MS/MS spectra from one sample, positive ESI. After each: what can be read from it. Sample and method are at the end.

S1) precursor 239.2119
81.0701:160 C6H9+;
89.0596:97;
93.0699:93 C7H9+;
95.0858:159 C7H11+;
107.0858:96 C8H11+;
119.0857:81 C9H11+;
121.1015:137 C9H13+;
123.0806:112 C8H11O+;
124.1123:147 C8H14N+;
133.1014:96;
138.1277:275 C9H16N+;
147.1167:92 C11H15+;
152.1435:130 C10H18N+;
161.1329:145 C12H17+;
171.1173:84;
179.1068:114;
189.1274:156;
194.1906:1000 C13H24N+;
207.1385:193;
221.1534:130;
222.1859:264 C14H24NO+;
239.2128:159 C14H27N2O+ (precursor)
Result: Composition C14H27N2O+; not identified further. Elutes at 8.9 min.

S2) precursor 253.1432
85.0650:71 C5H9O+;
93.0699:68 C7H9+;
95.0857:102 C7H11+;
107.0859:195 C8H11+;
109.0650:78 C7H9O+;
109.1014:86 C8H13+;
119.0857:92 C9H11+;
121.1014:88 C9H13+;
125.0963:73 C8H13O+;
127.0757:68 C7H11O2+;
133.1016:122 C10H13+;
136.0887:132 C9H12O+•;
151.0757:139 C9H11O2+;
161.0961:158 C11H13O+;
161.1331:77 C12H17+;
175.1117:77 C12H15O+;
179.1065:94 C11H15O2+;
189.1278:413 C13H17O+;
193.1225:1000 C12H17O2+;
204.1510:208;
221.1163:157;
235.1693:142
Result: Composition C14H21O4+; not identified further. Elutes at 8.8 min.

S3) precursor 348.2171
81.0701:212 C6H9+;
93.0701:185 C7H9+;
95.0857:283 C7H11+;
107.0855:190 C8H11+;
109.1012:130 C8H13+;
119.0857:149 C9H11+;
121.1013:293 C9H13+;
133.1014:170 C10H13+;
139.1120:240 C9H15O+;
147.1169:125 C11H15+;
149.0963:125 C10H13O+;
159.1174:122 C12H15+;
165.1277:133 C11H17O+;
203.1277:120 C10H19O4+;
277.2164:384 C18H29O2+;
285.1487:233 C18H21O3+;
285.1804:251;
295.2271:970;
313.1803:374 C20H25O3+;
331.1538:204;
331.1904:1000 C20H27O4+;
348.2169:175 C20H30NO4+ (precursor)
Result: Ion C20H30NO4+, likely [M+NH4]+ of C20H26O4; structure open. Elutes at 8.9 min.

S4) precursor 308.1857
83.0495:40 C5H7O+;
99.0806:278 C6H11O+;
131.0858:40;
133.0650:78 C9H9O+;
151.0759:118 C9H11O2+;
161.0601:235 C10H9O2+;
175.0759:42 C11H11O2+;
185.0605:98;
185.1327:42 C14H17+;
189.0911:47 C12H13O2+;
193.0863:919 C11H13O3+;
201.1276:84 C14H17O+;
203.0704:65;
213.1275:68 C15H17O+;
217.0864:57;
231.1382:79 C15H19O2+;
241.1233:49 C16H17O2+;
245.1541:50 C16H21O2+;
273.1490:186 C17H21O3+;
273.1845:39;
291.1596:1000 C17H23O4+;
308.1888:75 C17H26NO4+ (precursor)
Result: Ion C17H26NO4+, likely [M+NH4]+ of C17H22O4; structure open. Elutes at 8.8 min.

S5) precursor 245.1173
105.0700:78 C8H9+;
107.0492:52 C7H7O+;
119.0857:231 C9H11+;
123.0442:70 C7H7O2+;
129.0700:57 C10H9+;
133.0649:60 C9H9O+;
133.1013:81 C10H13+;
143.0856:58 C11H11+;
157.0652:83 C11H9O+;
157.1014:191 C12H13+;
161.0599:101 C10H9O2+;
161.0962:110 C11H13O+;
175.0757:80 C11H11O2+;
185.0603:58 C12H9O2+;
185.0963:166 C13H13O+;
189.0550:50 C11H9O3+;
199.1119:162 C14H15O+;
203.0704:141 C12H11O3+;
203.1066:94 C13H15O2+;
217.1225:73 C14H17O2+;
227.1070:106 C15H15O2+;
245.1175:1000 C15H17O3+ (precursor)
Result: Composition C15H17O3+; not identified further. Elutes at 8.9 min.

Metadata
Source given for the study: Ocean Environmental Samples
MS platform: Q Exactive
This injection: method: Q Exactive
Data set: 220420 EcoHABMBARI0421 EnvMetabOrbi
